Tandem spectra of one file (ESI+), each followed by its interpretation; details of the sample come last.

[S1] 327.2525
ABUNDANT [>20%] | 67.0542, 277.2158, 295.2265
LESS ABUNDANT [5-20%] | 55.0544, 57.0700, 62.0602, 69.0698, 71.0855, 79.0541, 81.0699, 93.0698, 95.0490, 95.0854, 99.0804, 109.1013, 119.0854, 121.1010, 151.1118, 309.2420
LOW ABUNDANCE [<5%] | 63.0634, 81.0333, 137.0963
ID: Ion C19H35O4+, likely [M+H]+ of C19H34O4; structure open. Estimated probability 0.83. Elutes at 476 s.
Peak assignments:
m/z 55.0544 C4H7+
m/z 57.0700 C4H9+
m/z 67.0542 C5H7+
m/z 69.0698 C5H9+
m/z 71.0855 C5H11+
m/z 79.0541 C6H7+
m/z 81.0333 C5H5O+
m/z 81.0699 C6H9+
m/z 93.0698 C7H9+
m/z 95.0490 C6H7O+
m/z 95.0854 C7H11+
m/z 99.0804 C6H11O+
m/z 109.1013 C8H13+
m/z 119.0854 C9H11+
m/z 121.1010 C9H13+
m/z 137.0963 C9H13O+
m/z 151.1118 C10H15O+
m/z 277.2158 C18H29O2+ loss of CH6O2
m/z 295.2265 C18H31O3+ loss of CH4O
m/z 309.2420 C19H33O3+ loss of H2O

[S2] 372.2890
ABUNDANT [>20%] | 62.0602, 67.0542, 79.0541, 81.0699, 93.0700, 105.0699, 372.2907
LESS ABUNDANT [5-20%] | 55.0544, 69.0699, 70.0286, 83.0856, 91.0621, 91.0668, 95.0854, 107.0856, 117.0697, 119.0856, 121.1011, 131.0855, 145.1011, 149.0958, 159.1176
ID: Lipid: NAE 22:6 (C24H37NO2, [M+H]+). Elutes at 477 s.
Peak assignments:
m/z 55.0544 C4H7+
m/z 62.0602 C2H8NO+
m/z 67.0542 C5H7+
m/z 69.0699 C5H9+
m/z 70.0286 C3H4NO+
m/z 79.0541 C6H7+
m/z 81.0699 C6H9+
m/z 83.0856 C6H11+
m/z 93.0700 C7H9+
m/z 95.0854 C7H11+
m/z 105.0699 C8H9+
m/z 107.0856 C8H11+
m/z 117.0697 C9H9+
m/z 119.0856 C9H11+
m/z 121.1011 C9H13+
m/z 131.0855 C10H11+
m/z 145.1011 C11H13+
m/z 149.0958 C10H13O+
m/z 159.1176 C12H15+
m/z 372.2907 C24H38NO2+ precursor

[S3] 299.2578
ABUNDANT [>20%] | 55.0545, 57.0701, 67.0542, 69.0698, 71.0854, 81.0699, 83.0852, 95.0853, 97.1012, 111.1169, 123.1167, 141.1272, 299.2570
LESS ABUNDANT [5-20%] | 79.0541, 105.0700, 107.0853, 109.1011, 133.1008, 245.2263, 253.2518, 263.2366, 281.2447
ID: Ion C18H35O3+, likely [M+H]+ of C18H34O3; structure open. Likely class: Fatty Acyls. Estimated probability 0.81. Elutes at 477 s.
Structure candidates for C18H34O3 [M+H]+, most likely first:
9-Oxooctadecanoic acid, CCCCCCCCCC(=O)CCCCCCCC(=O)O (46%)
10-Oxooctadecanoic acid, CCCCCCCCC(=O)CCCCCCCCC(=O)O (5%)
FA 18:1+1O, CCCCCCCCC1OC1CCCCCCCC(=O)O (4%)
something else (45%)
Peak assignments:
m/z 55.0545 C4H7+
m/z 57.0701 C4H9+
m/z 67.0542 C5H7+
m/z 69.0698 C5H9+
m/z 71.0854 C5H11+
m/z 79.0541 C6H7+
m/z 81.0699 C6H9+
m/z 83.0852 C6H11+
m/z 95.0853 C7H11+
m/z 97.1012 C7H13+
m/z 105.0700 C8H9+
m/z 107.0853 C8H11+
m/z 109.1011 C8H13+
m/z 111.1169 C8H15+
m/z 123.1167 C9H15+
m/z 133.1008 C10H13+
m/z 141.1272 C9H17O+
m/z 245.2263 C18H29+ loss of 3 H2O
m/z 253.2518 C17H33O+ loss of CH2O2
m/z 263.2366 C18H31O+ loss of 2 H2O
m/z 299.2570 C18H35O3+ precursor

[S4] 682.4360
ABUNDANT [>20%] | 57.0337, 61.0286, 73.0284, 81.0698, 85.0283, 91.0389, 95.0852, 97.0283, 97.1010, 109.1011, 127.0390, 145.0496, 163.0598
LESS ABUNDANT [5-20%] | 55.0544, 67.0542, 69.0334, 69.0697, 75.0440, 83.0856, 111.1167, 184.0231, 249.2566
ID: Ion C33H64NO13+, likely [M+NH4]+ of C33H60O13; structure open. Estimated probability 0.91. Elutes at 477 s.
Peak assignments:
m/z 55.0544 C4H7+
m/z 57.0337 C3H5O+
m/z 61.0286 C2H5O2+
m/z 67.0542 C5H7+
m/z 69.0334 C4H5O+
m/z 69.0697 C5H9+
m/z 73.0284 C3H5O2+
m/z 75.0440 C3H7O2+
m/z 81.0698 C6H9+
m/z 83.0856 C6H11+
m/z 85.0283 C4H5O2+
m/z 91.0389 C3H7O3+
m/z 95.0852 C7H11+
m/z 97.0283 C5H5O2+
m/z 97.1010 C7H13+
m/z 109.1011 C8H13+
m/z 111.1167 C8H15+
m/z 127.0390 C6H7O3+
m/z 145.0496 C6H9O4+
m/z 163.0598 C6H11O5+
m/z 184.0231 C7H6NO5+
m/z 249.2566 C18H33+

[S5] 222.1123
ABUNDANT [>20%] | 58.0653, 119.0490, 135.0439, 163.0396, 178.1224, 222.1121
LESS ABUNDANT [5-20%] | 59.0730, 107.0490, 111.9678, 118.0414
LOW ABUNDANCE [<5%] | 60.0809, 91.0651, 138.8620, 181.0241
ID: The ion is C12H16NO3+. Estimated probability 1.00. Elutes at 478 s.
Peak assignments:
m/z 58.0653 C3H8N+
m/z 60.0809 C3H10N+
m/z 107.0490 C7H7O+
m/z 118.0414 C8H6O+•
m/z 119.0490 C8H7O+
m/z 135.0439 C8H7O2+ loss of C4H9NO
m/z 163.0396 C9H7O3+ loss of C3H9N
m/z 178.1224 C11H16NO+ loss of CO2
m/z 222.1121 C12H16NO3+ precursor

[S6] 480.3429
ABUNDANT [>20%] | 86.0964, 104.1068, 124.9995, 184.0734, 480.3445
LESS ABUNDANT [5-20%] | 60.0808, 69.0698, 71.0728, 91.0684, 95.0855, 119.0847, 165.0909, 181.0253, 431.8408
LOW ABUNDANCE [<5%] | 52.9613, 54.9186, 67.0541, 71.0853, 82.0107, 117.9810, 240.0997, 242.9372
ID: The ion is C24H51NO6P+. Likely class: Glycerophospholipids. Estimated probability 1.00. Elutes at 479 s.
Peak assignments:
m/z 60.0808 C3H10N+
m/z 67.0541 C5H7+
m/z 69.0698 C5H9+
m/z 71.0853 C5H11+
m/z 86.0964 C5H12N+
m/z 95.0855 C7H11+
m/z 104.1068 C5H14NO+
m/z 119.0847 C9H11+
m/z 124.9995 C2H6O4P+
m/z 165.0909 C10H13O2+
m/z 181.0253 C5H10O5P+
m/z 184.0734 C5H15NO4P+
m/z 240.0997 C8H19NO5P+
m/z 480.3445 C24H51NO6P+ precursor

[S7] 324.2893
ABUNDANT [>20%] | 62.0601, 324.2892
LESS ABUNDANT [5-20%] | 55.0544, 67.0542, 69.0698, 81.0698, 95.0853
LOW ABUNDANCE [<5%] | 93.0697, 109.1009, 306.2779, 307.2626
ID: [M+H]+ of NAE 18:2, C20H37NO2. Estimated probability 0.99. Elutes at 479 s.
Peak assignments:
m/z 55.0544 C4H7+
m/z 62.0601 C2H8NO+
m/z 67.0542 C5H7+
m/z 69.0698 C5H9+
m/z 81.0698 C6H9+
m/z 95.0853 C7H11+
m/z 109.1009 C8H13+
m/z 307.2626 C20H35O2+ loss of NH3
m/z 324.2892 C20H38NO2+ precursor

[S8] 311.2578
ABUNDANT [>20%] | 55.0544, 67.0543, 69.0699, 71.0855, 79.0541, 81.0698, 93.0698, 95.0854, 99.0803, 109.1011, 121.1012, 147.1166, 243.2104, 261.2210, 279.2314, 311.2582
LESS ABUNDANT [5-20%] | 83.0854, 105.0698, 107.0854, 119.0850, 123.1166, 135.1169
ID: The ion is C19H35O3+. Likely class: Fatty Acyls. Estimated probability 1.00. Elutes at 479 s.
Peak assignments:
m/z 55.0544 C4H7+
m/z 67.0543 C5H7+
m/z 69.0699 C5H9+
m/z 71.0855 C5H11+
m/z 79.0541 C6H7+
m/z 81.0698 C6H9+
m/z 83.0854 C6H11+
m/z 93.0698 C7H9+
m/z 95.0854 C7H11+
m/z 99.0803 C6H11O+
m/z 105.0698 C8H9+
m/z 107.0854 C8H11+
m/z 109.1011 C8H13+
m/z 119.0850 C9H11+
m/z 121.1012 C9H13+
m/z 123.1166 C9H15+
m/z 135.1169 C10H15+
m/z 147.1166 C11H15+
m/z 243.2104 C18H27+ loss of CH8O3
m/z 261.2210 C18H29O+ loss of CH6O2
m/z 279.2314 C18H31O2+ loss of CH4O
m/z 311.2582 C19H35O3+ precursor

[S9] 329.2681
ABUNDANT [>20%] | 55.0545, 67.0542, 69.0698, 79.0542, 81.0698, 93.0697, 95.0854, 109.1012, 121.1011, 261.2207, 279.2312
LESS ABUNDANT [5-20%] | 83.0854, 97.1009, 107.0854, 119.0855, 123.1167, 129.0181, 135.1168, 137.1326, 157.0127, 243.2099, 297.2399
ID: Ion C19H37O4+, likely [M+H]+ of C19H36O4; structure open. Estimated probability 0.86. Elutes at 480 s.
Peak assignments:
m/z 55.0545 C4H7+
m/z 67.0542 C5H7+
m/z 69.0698 C5H9+
m/z 79.0542 C6H7+
m/z 81.0698 C6H9+
m/z 83.0854 C6H11+
m/z 93.0697 C7H9+
m/z 95.0854 C7H11+
m/z 97.1009 C7H13+
m/z 107.0854 C8H11+
m/z 109.1012 C8H13+
m/z 119.0855 C9H11+
m/z 121.1011 C9H13+
m/z 123.1167 C9H15+
m/z 135.1168 C10H15+
m/z 137.1326 C10H17+
m/z 243.2099 C18H27+ loss of CH10O4
m/z 261.2207 C18H29O+ loss of CH8O3
m/z 279.2312 C18H31O2+ loss of CH6O2

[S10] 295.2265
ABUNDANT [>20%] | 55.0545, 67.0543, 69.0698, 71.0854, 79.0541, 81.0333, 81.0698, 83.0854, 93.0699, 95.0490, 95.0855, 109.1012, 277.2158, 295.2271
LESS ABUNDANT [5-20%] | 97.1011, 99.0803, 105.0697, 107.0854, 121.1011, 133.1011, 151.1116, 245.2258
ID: The ion is C18H31O3+. Estimated probability 1.00. Elutes at 480 s.
Peak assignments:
m/z 55.0545 C4H7+
m/z 67.0543 C5H7+
m/z 69.0698 C5H9+
m/z 71.0854 C5H11+
m/z 79.0541 C6H7+
m/z 81.0333 C5H5O+
m/z 81.0698 C6H9+
m/z 83.0854 C6H11+
m/z 93.0699 C7H9+
m/z 95.0490 C6H7O+
m/z 95.0855 C7H11+
m/z 97.1011 C7H13+
m/z 99.0803 C6H11O+
m/z 105.0697 C8H9+
m/z 107.0854 C8H11+
m/z 109.1012 C8H13+
m/z 121.1011 C9H13+
m/z 133.1011 C10H13+
m/z 151.1116 C10H15O+
m/z 277.2158 C18H29O2+ loss of H2O
m/z 295.2271 C18H31O3+ precursor

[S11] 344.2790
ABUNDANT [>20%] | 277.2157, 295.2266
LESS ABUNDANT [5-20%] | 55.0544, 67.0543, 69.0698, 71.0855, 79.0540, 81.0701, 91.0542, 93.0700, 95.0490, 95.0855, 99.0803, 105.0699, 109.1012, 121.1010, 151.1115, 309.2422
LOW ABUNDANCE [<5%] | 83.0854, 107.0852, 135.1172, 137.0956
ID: The ion is C19H38NO4+. Likely class: Fatty Acyls. Estimated probability 1.00. Elutes at 480 s.
Peak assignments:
m/z 55.0544 C4H7+
m/z 67.0543 C5H7+
m/z 69.0698 C5H9+
m/z 71.0855 C5H11+
m/z 79.0540 C6H7+
m/z 81.0701 C6H9+
m/z 83.0854 C6H11+
m/z 91.0542 C7H7+
m/z 93.0700 C7H9+
m/z 95.0490 C6H7O+
m/z 95.0855 C7H11+
m/z 99.0803 C6H11O+
m/z 105.0699 C8H9+
m/z 107.0852 C8H11+
m/z 109.1012 C8H13+
m/z 121.1010 C9H13+
m/z 135.1172 C10H15+
m/z 137.0956 C9H13O+
m/z 151.1115 C10H15O+
m/z 277.2157 C18H29O2+ loss of CH9NO2
m/z 295.2266 C18H31O3+ loss of CH7NO
m/z 309.2422 C19H33O3+ loss of H2O + NH3

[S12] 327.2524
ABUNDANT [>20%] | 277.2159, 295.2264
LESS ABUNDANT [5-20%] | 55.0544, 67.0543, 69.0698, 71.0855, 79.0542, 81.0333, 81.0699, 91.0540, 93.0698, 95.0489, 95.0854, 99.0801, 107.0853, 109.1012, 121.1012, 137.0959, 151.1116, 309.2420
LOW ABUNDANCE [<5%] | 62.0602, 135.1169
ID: Ion C19H35O4+, likely [M+H]+ of C19H34O4; structure open. Estimated probability 0.99. Elutes at 480 s.
Peak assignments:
m/z 55.0544 C4H7+
m/z 67.0543 C5H7+
m/z 69.0698 C5H9+
m/z 71.0855 C5H11+
m/z 79.0542 C6H7+
m/z 81.0333 C5H5O+
m/z 81.0699 C6H9+
m/z 91.0540 C7H7+
m/z 93.0698 C7H9+
m/z 95.0489 C6H7O+
m/z 95.0854 C7H11+
m/z 99.0801 C6H11O+
m/z 107.0853 C8H11+
m/z 109.1012 C8H13+
m/z 121.1012 C9H13+
m/z 135.1169 C10H15+
m/z 137.0959 C9H13O+
m/z 151.1116 C10H15O+
m/z 277.2159 C18H29O2+ loss of CH6O2
m/z 295.2264 C18H31O3+ loss of CH4O
m/z 309.2420 C19H33O3+ loss of H2O

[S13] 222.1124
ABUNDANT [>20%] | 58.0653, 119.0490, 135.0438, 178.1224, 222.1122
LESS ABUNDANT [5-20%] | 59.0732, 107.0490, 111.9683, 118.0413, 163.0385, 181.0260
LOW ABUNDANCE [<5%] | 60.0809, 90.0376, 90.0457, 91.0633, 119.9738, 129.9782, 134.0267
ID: The ion is C12H16NO3+. Estimated probability 1.00. Elutes at 481 s.
Peak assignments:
m/z 58.0653 C3H8N+
m/z 60.0809 C3H10N+
m/z 107.0490 C7H7O+
m/z 118.0413 C8H6O+•
m/z 119.0490 C8H7O+
m/z 135.0438 C8H7O2+ loss of C4H9NO
m/z 163.0385 C9H7O3+ loss of C3H9N
m/z 178.1224 C11H16NO+ loss of CO2
m/z 222.1122 C12H16NO3+ precursor

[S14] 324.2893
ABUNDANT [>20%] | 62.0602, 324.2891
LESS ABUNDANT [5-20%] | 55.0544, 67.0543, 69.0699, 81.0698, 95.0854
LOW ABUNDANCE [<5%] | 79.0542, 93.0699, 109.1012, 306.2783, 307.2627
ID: [M+H]+ of NAE 18:2, C20H37NO2. Estimated probability 0.99. Elutes at 482 s.
Peak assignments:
m/z 55.0544 C4H7+
m/z 62.0602 C2H8NO+
m/z 67.0543 C5H7+
m/z 69.0699 C5H9+
m/z 79.0542 C6H7+
m/z 81.0698 C6H9+
m/z 95.0854 C7H11+
m/z 109.1012 C8H13+
m/z 324.2891 C20H38NO2+ precursor

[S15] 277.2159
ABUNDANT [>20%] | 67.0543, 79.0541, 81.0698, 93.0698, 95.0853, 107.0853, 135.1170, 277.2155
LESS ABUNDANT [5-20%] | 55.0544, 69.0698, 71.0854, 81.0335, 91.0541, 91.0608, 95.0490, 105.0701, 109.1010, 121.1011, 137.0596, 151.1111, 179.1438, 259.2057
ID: The ion is C18H29O2+. Estimated probability 1.00. Elutes at 483 s.
Peak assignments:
m/z 55.0544 C4H7+
m/z 67.0543 C5H7+
m/z 69.0698 C5H9+
m/z 71.0854 C5H11+
m/z 79.0541 C6H7+
m/z 81.0335 C5H5O+
m/z 81.0698 C6H9+
m/z 91.0541 C7H7+
m/z 93.0698 C7H9+
m/z 95.0490 C6H7O+
m/z 95.0853 C7H11+
m/z 105.0701 C8H9+
m/z 107.0853 C8H11+
m/z 109.1010 C8H13+
m/z 121.1011 C9H13+
m/z 135.1170 C10H15+
m/z 137.0596 C8H9O2+
m/z 151.1111 C10H15O+
m/z 179.1438 C12H19O+ loss of C6H10O
m/z 259.2057 C18H27O+ loss of H2O
m/z 277.2155 C18H29O2+ precursor

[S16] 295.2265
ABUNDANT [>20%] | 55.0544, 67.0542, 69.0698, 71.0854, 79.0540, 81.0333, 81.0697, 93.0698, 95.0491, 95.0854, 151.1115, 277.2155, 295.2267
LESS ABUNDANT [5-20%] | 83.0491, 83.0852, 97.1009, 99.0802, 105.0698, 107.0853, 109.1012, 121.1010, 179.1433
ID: The ion is C18H31O3+. Estimated probability 1.00. Elutes at 483 s.
Peak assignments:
m/z 55.0544 C4H7+
m/z 67.0542 C5H7+
m/z 69.0698 C5H9+
m/z 71.0854 C5H11+
m/z 79.0540 C6H7+
m/z 81.0333 C5H5O+
m/z 81.0697 C6H9+
m/z 83.0491 C5H7O+
m/z 83.0852 C6H11+
m/z 93.0698 C7H9+
m/z 95.0491 C6H7O+
m/z 95.0854 C7H11+
m/z 97.1009 C7H13+
m/z 99.0802 C6H11O+
m/z 105.0698 C8H9+
m/z 107.0853 C8H11+
m/z 109.1012 C8H13+
m/z 121.1010 C9H13+
m/z 151.1115 C10H15O+
m/z 179.1433 C12H19O+
m/z 277.2155 C18H29O2+ loss of H2O
m/z 295.2267 C18H31O3+ precursor

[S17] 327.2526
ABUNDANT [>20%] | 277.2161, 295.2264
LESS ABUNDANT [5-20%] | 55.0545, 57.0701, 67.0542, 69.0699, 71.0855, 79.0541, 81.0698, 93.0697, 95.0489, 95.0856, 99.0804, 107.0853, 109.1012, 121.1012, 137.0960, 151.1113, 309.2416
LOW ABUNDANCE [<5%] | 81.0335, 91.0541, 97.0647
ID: Ion C19H35O4+, likely [M+H]+ of C19H34O4; structure open. Estimated probability 0.99. Elutes at 484 s.
Peak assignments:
m/z 55.0545 C4H7+
m/z 57.0701 C4H9+
m/z 67.0542 C5H7+
m/z 69.0699 C5H9+
m/z 71.0855 C5H11+
m/z 79.0541 C6H7+
m/z 81.0335 C5H5O+
m/z 81.0698 C6H9+
m/z 91.0541 C7H7+
m/z 93.0697 C7H9+
m/z 95.0489 C6H7O+
m/z 95.0856 C7H11+
m/z 97.0647 C6H9O+
m/z 99.0804 C6H11O+
m/z 107.0853 C8H11+
m/z 109.1012 C8H13+
m/z 121.1012 C9H13+
m/z 137.0960 C9H13O+
m/z 151.1113 C10H15O+
m/z 277.2161 C18H29O2+ loss of CH6O2
m/z 295.2264 C18H31O3+ loss of CH4O
m/z 309.2416 C19H33O3+ loss of H2O

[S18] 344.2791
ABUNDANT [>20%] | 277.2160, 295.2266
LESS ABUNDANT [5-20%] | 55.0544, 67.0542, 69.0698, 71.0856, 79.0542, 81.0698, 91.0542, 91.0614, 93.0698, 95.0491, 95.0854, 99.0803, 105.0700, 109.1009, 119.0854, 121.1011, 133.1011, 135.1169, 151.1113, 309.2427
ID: The ion is C19H38NO4+. Estimated probability 1.00. Elutes at 484 s.
Peak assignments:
m/z 55.0544 C4H7+
m/z 67.0542 C5H7+
m/z 69.0698 C5H9+
m/z 71.0856 C5H11+
m/z 79.0542 C6H7+
m/z 81.0698 C6H9+
m/z 91.0542 C7H7+
m/z 93.0698 C7H9+
m/z 95.0491 C6H7O+
m/z 95.0854 C7H11+
m/z 99.0803 C6H11O+
m/z 105.0700 C8H9+
m/z 109.1009 C8H13+
m/z 119.0854 C9H11+
m/z 121.1011 C9H13+
m/z 133.1011 C10H13+
m/z 135.1169 C10H15+
m/z 151.1113 C10H15O+
m/z 277.2160 C18H29O2+ loss of CH9NO2
m/z 295.2266 C18H31O3+ loss of CH7NO
m/z 309.2427 C19H33O3+ loss of H2O + NH3

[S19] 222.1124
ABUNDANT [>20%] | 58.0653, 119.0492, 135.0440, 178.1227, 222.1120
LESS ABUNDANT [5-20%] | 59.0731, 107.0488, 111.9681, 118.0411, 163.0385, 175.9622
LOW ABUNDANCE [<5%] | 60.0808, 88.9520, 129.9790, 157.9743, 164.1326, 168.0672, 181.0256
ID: The ion is C12H16NO3+. Estimated probability 1.00. Elutes at 485 s.
Peak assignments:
m/z 58.0653 C3H8N+
m/z 60.0808 C3H10N+
m/z 107.0488 C7H7O+
m/z 118.0411 C8H6O+•
m/z 119.0492 C8H7O+
m/z 135.0440 C8H7O2+ loss of C4H9NO
m/z 163.0385 C9H7O3+ loss of C3H9N
m/z 178.1227 C11H16NO+ loss of CO2
m/z 222.1120 C12H16NO3+ precursor

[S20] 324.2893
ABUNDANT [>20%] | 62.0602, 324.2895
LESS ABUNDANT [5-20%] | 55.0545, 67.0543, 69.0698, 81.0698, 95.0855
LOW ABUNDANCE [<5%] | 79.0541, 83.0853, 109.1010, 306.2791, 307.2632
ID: [M+H]+ of NAE 18:2, C20H37NO2. Estimated probability 0.99. Elutes at 486 s.
Peak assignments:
m/z 55.0545 C4H7+
m/z 62.0602 C2H8NO+
m/z 67.0543 C5H7+
m/z 69.0698 C5H9+
m/z 79.0541 C6H7+
m/z 81.0698 C6H9+
m/z 95.0855 C7H11+
m/z 324.2895 C20H38NO2+ precursor

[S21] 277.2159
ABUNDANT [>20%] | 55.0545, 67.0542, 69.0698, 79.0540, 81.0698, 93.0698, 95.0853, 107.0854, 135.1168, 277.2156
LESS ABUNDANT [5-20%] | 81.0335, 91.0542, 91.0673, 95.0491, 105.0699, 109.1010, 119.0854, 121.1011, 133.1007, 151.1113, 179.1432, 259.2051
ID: The ion is C18H29O2+. Estimated probability 1.00. Elutes at 487 s.
Peak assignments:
m/z 55.0545 C4H7+
m/z 67.0542 C5H7+
m/z 69.0698 C5H9+
m/z 79.0540 C6H7+
m/z 81.0335 C5H5O+
m/z 81.0698 C6H9+
m/z 91.0542 C7H7+
m/z 93.0698 C7H9+
m/z 95.0491 C6H7O+
m/z 95.0853 C7H11+
m/z 105.0699 C8H9+
m/z 107.0854 C8H11+
m/z 109.1010 C8H13+
m/z 119.0854 C9H11+
m/z 121.1011 C9H13+
m/z 133.1007 C10H13+
m/z 135.1168 C10H15+
m/z 151.1113 C10H15O+
m/z 179.1432 C12H19O+ loss of C6H10O
m/z 259.2051 C18H27O+ loss of H2O
m/z 277.2156 C18H29O2+ precursor

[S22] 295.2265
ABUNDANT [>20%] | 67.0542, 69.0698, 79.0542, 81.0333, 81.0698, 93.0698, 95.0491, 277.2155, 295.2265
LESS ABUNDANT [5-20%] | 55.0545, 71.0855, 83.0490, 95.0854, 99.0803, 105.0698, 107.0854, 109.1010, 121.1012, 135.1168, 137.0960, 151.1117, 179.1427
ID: The ion is C18H31O3+. Estimated probability 1.00. Elutes at 487 s.
Peak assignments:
m/z 55.0545 C4H7+
m/z 67.0542 C5H7+
m/z 69.0698 C5H9+
m/z 71.0855 C5H11+
m/z 79.0542 C6H7+
m/z 81.0333 C5H5O+
m/z 81.0698 C6H9+
m/z 83.0490 C5H7O+
m/z 93.0698 C7H9+
m/z 95.0491 C6H7O+
m/z 95.0854 C7H11+
m/z 99.0803 C6H11O+
m/z 105.0698 C8H9+
m/z 107.0854 C8H11+
m/z 109.1010 C8H13+
m/z 121.1012 C9H13+
m/z 135.1168 C10H15+
m/z 137.0960 C9H13O+
m/z 151.1117 C10H15O+
m/z 179.1427 C12H19O+
m/z 277.2155 C18H29O2+ loss of H2O
m/z 295.2265 C18H31O3+ precursor

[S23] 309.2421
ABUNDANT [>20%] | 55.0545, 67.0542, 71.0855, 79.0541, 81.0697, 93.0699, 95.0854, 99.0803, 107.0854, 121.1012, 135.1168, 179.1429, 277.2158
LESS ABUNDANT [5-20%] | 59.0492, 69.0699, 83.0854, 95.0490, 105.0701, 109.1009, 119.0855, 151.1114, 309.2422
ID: The ion is C19H33O3+. Estimated probability 1.00. Elutes at 487 s.
Peak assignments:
m/z 55.0545 C4H7+
m/z 59.0492 C3H7O+
m/z 67.0542 C5H7+
m/z 69.0699 C5H9+
m/z 71.0855 C5H11+
m/z 79.0541 C6H7+
m/z 81.0697 C6H9+
m/z 83.0854 C6H11+
m/z 93.0699 C7H9+
m/z 95.0490 C6H7O+
m/z 95.0854 C7H11+
m/z 99.0803 C6H11O+
m/z 105.0701 C8H9+
m/z 107.0854 C8H11+
m/z 109.1009 C8H13+
m/z 119.0855 C9H11+
m/z 121.1012 C9H13+
m/z 135.1168 C10H15+
m/z 151.1114 C10H15O+
m/z 179.1429 C12H19O+
m/z 277.2158 C18H29O2+ loss of CH4O
m/z 309.2422 C19H33O3+ precursor

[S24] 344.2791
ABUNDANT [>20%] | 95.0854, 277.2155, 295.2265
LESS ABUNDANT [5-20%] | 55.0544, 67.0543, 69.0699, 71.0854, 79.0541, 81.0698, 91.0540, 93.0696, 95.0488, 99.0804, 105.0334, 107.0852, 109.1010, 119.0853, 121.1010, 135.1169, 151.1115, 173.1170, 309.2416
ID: The ion is C19H38NO4+. Estimated probability 1.00. Elutes at 488 s.
Peak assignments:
m/z 55.0544 C4H7+
m/z 67.0543 C5H7+
m/z 69.0699 C5H9+
m/z 71.0854 C5H11+
m/z 79.0541 C6H7+
m/z 81.0698 C6H9+
m/z 91.0540 C7H7+
m/z 93.0696 C7H9+
m/z 95.0488 C6H7O+
m/z 95.0854 C7H11+
m/z 99.0804 C6H11O+
m/z 105.0334 C7H5O+
m/z 107.0852 C8H11+
m/z 109.1010 C8H13+
m/z 119.0853 C9H11+
m/z 121.1010 C9H13+
m/z 135.1169 C10H15+
m/z 151.1115 C10H15O+
m/z 173.1170 C9H17O3+
m/z 277.2155 C18H29O2+ loss of CH9NO2
m/z 295.2265 C18H31O3+ loss of CH7NO
m/z 309.2416 C19H33O3+ loss of H2O + NH3

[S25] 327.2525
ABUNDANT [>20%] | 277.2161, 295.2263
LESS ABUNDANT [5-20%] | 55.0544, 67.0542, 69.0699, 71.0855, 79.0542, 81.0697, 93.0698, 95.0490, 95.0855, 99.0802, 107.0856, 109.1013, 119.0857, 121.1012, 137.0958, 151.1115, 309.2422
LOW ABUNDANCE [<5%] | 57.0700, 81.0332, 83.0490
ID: Ion C19H35O4+, likely [M+H]+ of C19H34O4; structure open. Estimated probability 0.99. Elutes at 488 s.
Peak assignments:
m/z 55.0544 C4H7+
m/z 57.0700 C4H9+
m/z 67.0542 C5H7+
m/z 69.0699 C5H9+
m/z 71.0855 C5H11+
m/z 79.0542 C6H7+
m/z 81.0332 C5H5O+
m/z 81.0697 C6H9+
m/z 83.0490 C5H7O+
m/z 93.0698 C7H9+
m/z 95.0490 C6H7O+
m/z 95.0855 C7H11+
m/z 99.0802 C6H11O+
m/z 107.0856 C8H11+
m/z 109.1013 C8H13+
m/z 119.0857 C9H11+
m/z 121.1012 C9H13+
m/z 137.0958 C9H13O+
m/z 151.1115 C10H15O+
m/z 277.2161 C18H29O2+ loss of CH6O2
m/z 295.2263 C18H31O3+ loss of CH4O
m/z 309.2422 C19H33O3+ loss of H2O

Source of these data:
Source: Mus musculus
MS platform: Q Exactive
Preparation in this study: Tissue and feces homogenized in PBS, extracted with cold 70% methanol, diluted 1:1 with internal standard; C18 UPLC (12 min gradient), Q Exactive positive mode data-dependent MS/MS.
Genotype: heterozygous Baat knockout
Material: feces
Extract: 70% methanol
Study: BAAT knockout mouse metabolome
